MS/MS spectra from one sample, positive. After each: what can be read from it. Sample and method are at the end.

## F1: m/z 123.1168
55.0547 (18) | 56.9652 (69) | 57.0703 (44) C4H9+ | 67.0546 (140) C5H7+ | 79.0181 (178) | 79.0543 (79) C6H7+ | 81.0701 (1000) C6H9+ | 82.0734 (24) | 83.0605 (47) | 88.0232 (124) | 95.0492 (17) | 95.0856 (135) C7H11+ | 100.0242 (78) | 107.0603 (21) | 118.0351 (59) | 123.1167 (366) C9H15+ (precursor)
-> Composition C9H15+; not identified further. RT 3.7 min.

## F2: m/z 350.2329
84.9368 (42) | 90.9767 (64) | 94.9416 (48) | 318.2072 (203) C19H28NO3+ | 332.2209 (228) C20H30NO3+ | 350.2326 (1000) C20H32NO4+ (precursor)
-> Composition C20H32NO4+; not identified further. RT 3.8 min.

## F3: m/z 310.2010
85.0285 (1000) C4H5O2+ | 121.1014 (96) C9H13+ | 138.1494 (70) | 156.0110 (102) | 156.0769 (147) | 187.1132 (63) | 310.2013 (348) C17H28NO4+ (precursor)
-> Composition C17H28NO4+; not identified further. Class: Fatty Acyls. RT 3.9 min.

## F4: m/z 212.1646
55.9402 (46) | 57.0702 (62) C4H9+ | 67.0545 (76) C5H7+ | 69.0701 (306) C5H9+ | 81.0700 (148) C6H9+ | 83.0856 (374) C6H11+ | 88.0757 (83) C4H10NO+ | 88.9525 (138) | 93.0697 (242) C7H9+ | 96.0434 (67) C5H6NO+ | 96.0806 (97) C6H10N+ | 103.1217 (65) | 107.0855 (112) C8H11+ | 121.1009 (88) C9H13+ | 149.1326 (486) C11H17+ | 159.1164 (103) C12H15+ | 166.1220 (87) C10H16NO+ | 166.1591 (1000) C11H20N+ | 167.1434 (71) C11H19O+ | 194.1174 (627) | 194.1530 (91) C12H20NO+ | 195.1213 (63) | 203.1620 (60) | 212.1645 (648) C12H22NO2+ (precursor)
-> Composition C12H22NO2+; not identified further. RT 3.9 min.

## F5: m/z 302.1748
59.0441 (40) | 65.9360 (39) | 66.9610 (40) | 85.0283 (246) C4H5O2+ | 86.0965 (62) C5H12N+ | 112.0754 (252) C6H10NO+ | 112.0995 (71) | 123.0439 (313) C7H7O2+ | 179.1308 (59) C11H17NO+• | 201.0539 (200) C12H9O3+ | 286.2127 (56) | 302.1736 (1000) C18H24NO3+ (precursor)
-> Ion formula probably C18H24NO3+. RT 4.1 min.
Ranked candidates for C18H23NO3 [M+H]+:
  O=C(C=CC=CCCc1ccc(O)c(O)c1)N1CCCCC1 (in silico), p=0.16
  none of these, p=0.84

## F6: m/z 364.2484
70.0993 (28) | 106.9350 (26) | 155.0363 (31) | 277.2542 (27) | 314.2074 (39) | 332.2211 (142) C20H30NO3+ | 346.2371 (162) C21H32NO3+ | 364.2475 (1000) C21H34NO4+ (precursor)
-> Likely formula C21H33NO4 ([M+H]+, ion C21H34NO4+). Class: Prenol lipids. RT 4.1 min.
Ranked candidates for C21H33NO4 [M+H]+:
  CCN1CC2CCC(OC)C34C2CC(C13)C1(O)CC(O)C2CC4C1C2O (in silico), p=0.06
  COC1CC2(O)C3CC4C5(C)CCC(O)C4(C4CC1C(O)C42)C3N(C)C5 (in silico), p=0.05
  none of these, p=0.89

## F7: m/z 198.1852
55.0546 (302) C4H7+ | 57.0702 (380) C4H9+ | 67.0546 (101) C5H7+ | 69.0700 (519) C5H9+ | 71.0855 (72) C5H11+ | 72.0446 (69) C3H6NO+ | 74.0966 (511) C4H12N+ | 74.9310 (308) | 75.9449 (101) | 81.0698 (432) C6H9+ | 83.0856 (1000) C6H11+ | 85.0649 (98) C5H9O+ | 86.0602 (248) C4H8NO+ | 86.0963 (66) C5H12N+ | 91.0542 (593) C7H7+ | 93.0698 (259) C7H9+ | 95.0855 (375) C7H11+ | 97.0647 (249) C6H9O+ | 97.1010 (742) C7H13+ | 100.0756 (532) C5H10NO+ | 107.0853 (328) C8H11+ | 111.0805 (218) C7H11O+ | 114.0910 (299) C6H12NO+ | 115.9641 (484) | 116.0016 (81) | 121.1013 (328) C9H13+ | 123.1169 (83) C9H15+ | 125.0960 (228) C8H13O+ | 128.1070 (115) C7H14NO+ | 133.9753 (101) | 134.0126 (117) | 135.1162 (110) C10H15+ | 156.1751 (75) C10H22N+ | 163.1480 (751) C12H19+ | 181.1580 (558) C12H21O+ | 198.1849 (994) C12H24NO+ (precursor)
-> Composition C12H24NO+; not identified further. Class: Fatty Acyls. RT 4.3 min.
Ranked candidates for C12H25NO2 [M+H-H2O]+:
  3-hydroxydodecanamide, CCCCCCCCCC(O)CC(N)=O, p=0.07
  CCCCCCC(O)CCCCC(N)=O (in silico), p=0.03
  none of these, p=0.90

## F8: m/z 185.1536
55.0546 (31) | 67.0545 (535) C5H7+ | 69.0701 (145) C5H9+ | 71.0494 (248) C4H7O+ | 79.0544 (37) | 81.0700 (236) C6H9+ | 83.0855 (145) C6H11+ | 84.9598 (645) | 85.0648 (227) C5H9O+ | 93.0698 (318) C7H9+ | 95.0856 (42) C7H11+ | 97.0647 (32) | 97.1010 (53) C7H13+ | 102.9703 (138) | 107.0854 (329) C8H11+ | 109.1011 (1000) C8H13+ | 111.0804 (27) | 120.9653 (39) | 120.9811 (35) | 121.1012 (150) C9H13+ | 123.1168 (45) C9H15+ | 134.0124 (46) | 143.9967 (104) | 149.1324 (350) C11H17+ | 162.0069 (106) | 185.1531 (406) C11H21O2+ (precursor)
-> Composition C11H21O2+; not identified further. RT 4.4 min.
Ranked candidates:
  undecane-2,10-dione, CC(=O)CCCCCCCC(C)=O as [M+H]+, p=0.11
  4,6-dihydroxy-9-methyldecan-2-one, CC(=O)CC(O)CC(O)CCC(C)C as [M+H-H2O]+, p=0.04
  none of these, p=0.85

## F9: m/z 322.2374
246.2223 (40) C17H28N+ | 272.2016 (138) C18H26NO+ | 304.2262 (1000) C19H30NO2+ | 305.2317 (62) | 322.2352 (387) C19H32NO3+ (precursor)
-> Likely formula C19H31NO3 ([M+H]+, ion C19H32NO3+). RT 4.4 min.

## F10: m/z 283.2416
59.0817 (54) | 93.0700 (64) C7H9+ | 95.0854 (97) C7H11+ | 109.1011 (93) C8H13+ | 121.1014 (69) C9H13+ | 122.9428 (69) | 147.1165 (130) C11H15+ | 161.1328 (87) C12H17+ | 173.1325 (108) C13H17+ | 233.9175 (68) | 266.0932 (67) | 283.2410 (1000) C21H31+ (precursor)
-> Composition C21H31+; not identified further. RT 4.4 min.

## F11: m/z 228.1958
64.0489 (626) | 67.0544 (654) C5H7+ | 81.0696 (756) C6H9+ | 95.0856 (1000) C7H11+ | 109.1013 (952) C8H13+ | 167.9217 (720) | 212.0642 (987)
-> Composition C13H26NO2+; not identified further. RT 4.6 min.

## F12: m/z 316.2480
60.0810 (87) C3H10N+ | 85.0284 (1000) C4H5O2+ | 298.2732 (103) | 316.2477 (356) C17H34NO4+ (precursor)
-> Composition C17H34NO4+; not identified further. Class: Fatty Acyls. RT 4.7 min.

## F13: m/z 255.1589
57.0703 (98) C4H9+ | 62.9568 (10) | 83.0857 (21) | 84.9597 (24) | 95.0854 (50) C7H11+ | 107.0853 (29) | 109.1011 (155) C8H13+ | 111.0806 (27) | 123.0799 (13) | 125.0960 (30) | 135.0800 (23) | 135.1169 (24) | 137.0960 (75) C9H13O+ | 139.0751 (130) C8H11O2+ | 149.1326 (141) C11H17+ | 151.1484 (140) C11H19+ | 153.0906 (20) | 159.1165 (14) | 166.9585 (14) | 167.1428 (132) C11H19O+ | 176.9375 (17) | 191.1430 (73) C13H19O+ | 193.1587 (25) | 195.1379 (1000) C12H19O2+ | 196.1410 (31) | 232.9279 (52) | 248.1428 (15) | 250.9395 (26) | 255.1578 (54) C14H23O4+ (precursor)
-> Likely formula C14H22O4 ([M+H]+, ion C14H23O4+). RT 4.8 min.

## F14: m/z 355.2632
81.0700 (73) C6H9+ | 83.0856 (34) C6H11+ | 93.0698 (59) C7H9+ | 95.0854 (76) C7H11+ | 101.0596 (33) C5H9O2+ | 105.0698 (62) C8H9+ | 107.0854 (96) C8H11+ | 109.1011 (42) C8H13+ | 119.0854 (70) C9H11+ | 121.1011 (46) C9H13+ | 131.0855 (44) C10H11+ | 133.1010 (75) C10H13+ | 135.1167 (37) C10H15+ | 145.1010 (103) C11H13+ | 147.1167 (73) C11H15+ | 157.1011 (47) C12H13+ | 159.1167 (104) C12H15+ | 161.1324 (62) C12H17+ | 171.1169 (32) C13H15+ | 173.1323 (43) C13H17+ | 185.1322 (57) C14H17+ | 199.1477 (86) C15H19+ | 209.1323 (45) C16H17+ | 211.1475 (32) C16H19+ | 213.1635 (133) C16H21+ | 215.1793 (34) C16H23+ | 227.1434 (47) C16H19O+ | 227.1789 (57) C17H23+ | 241.1945 (47) C18H25+ | 245.1535 (82) C16H21O2+ | 254.2021 (40) C19H26+• | 259.1689 (32) C17H23O2+ | 273.1850 (34) C18H25O2+ | 319.2416 (60) C24H31+ | 337.2521 (57) C24H33O+ | 355.2628 (1000) C24H35O2+ (precursor)
-> Composition C24H35O2+; not identified further. Class: Steroids and steroid derivatives. RT 4.9 min.

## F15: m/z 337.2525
51.0189 (33) | 56.9014 (42) | 74.0511 (46) | 80.9482 (42) | 183.1163 (80) C14H15+ | 209.1324 (1000) C16H17+ | 210.1344 (78) | 223.1491 (58) | 227.1424 (470) C16H19O+ | 319.2419 (613) C24H31+ | 337.2513 (695) C24H33O+ (precursor)
-> Ion formula probably C24H33O+. RT 4.9 min.

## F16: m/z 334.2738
65.9788 (15) | 316.2629 (469) C21H34NO+ | 317.2675 (28) | 334.2727 (1000) C21H36NO2+ (precursor)
-> Composition C21H36NO2+; not identified further. RT 5.2 min.
Ranked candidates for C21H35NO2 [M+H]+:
  Preubetain H, CC(O)CCCCCCCC1CC(O)C(Cc2ccccc2)N1C, p=0.07
  CC(O)C1CCC2C3CCC4N(C)C(=O)CCC4(C)C3CCC12C, p=0.04
  Preubetain I, CCC(O)CCCCCCC1CC(O)C(Cc2ccccc2)N1C, p=0.04
  none of these, p=0.85

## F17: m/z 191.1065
95.0854 (106) C7H11+ | 121.1008 (297) C9H13+ | 131.0492 (155) C9H7O+ | 135.1171 (181) C10H15+ | 149.0236 (349) | 149.0600 (532) C9H9O2+ | 150.0271 (179) | 167.9518 (96) | 191.1064 (1000) C12H15O2+ (precursor)
-> Composition C12H15O2+; not identified further. RT 5.2 min.
Ranked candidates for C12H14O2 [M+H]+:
  Isopropyl cinnamate, CC(C)OC(=O)C=Cc1ccccc1, p=0.30
  Propyl cinnamate, CCCOC(=O)C=Cc1ccccc1, p=0.07
  none of these, p=0.63

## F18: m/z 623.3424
64.9081 (16) | 81.0699 (23) | 95.0855 (26) | 99.0436 (22) | 119.0859 (18) | 133.1014 (20) | 141.0180 (36) | 145.1012 (99) C11H13+ | 147.1168 (146) C11H15+ | 159.1166 (118) C12H15+ | 161.1328 (110) C12H17+ | 173.1323 (74) C13H17+ | 255.2105 (1000) C19H27+ | 256.2137 (103) | 273.2208 (206) C19H29O+ | 274.2238 (24) | 411.2883 (42) C27H39O3+ | 440.4633 (22) | 449.2524 (64) C25H37O7+ | 582.0493 (20) | 589.4844 (20)
-> Likely formula C33H50O11 ([M+H]+, ion C33H51O11+). Class: Steroids and steroid derivatives. RT 5.4 min.
Ranked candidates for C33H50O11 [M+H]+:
  CC1C2C(CC3C4CCC5CC(OC6OC(C(=O)O)C(O)C(O)C6O)CCC5(C)C4CCC32C)OC12CCC(C(=O)O)CO2 (in silico), p=0.14
  none of these, p=0.86

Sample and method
Organism: Homo sapiens
Instrument: Q Exactive
Sample: time: Visit1; clinical group: sleep deprivation; sampling clock time: 5:20; method: C18 positive mode Q Exactive; material: blood plasma; extract: methanol-water (4:1)
Dataset: ONR Primary - Human-Plasma
Tags: GNPS, metabolomics, sleep, humans
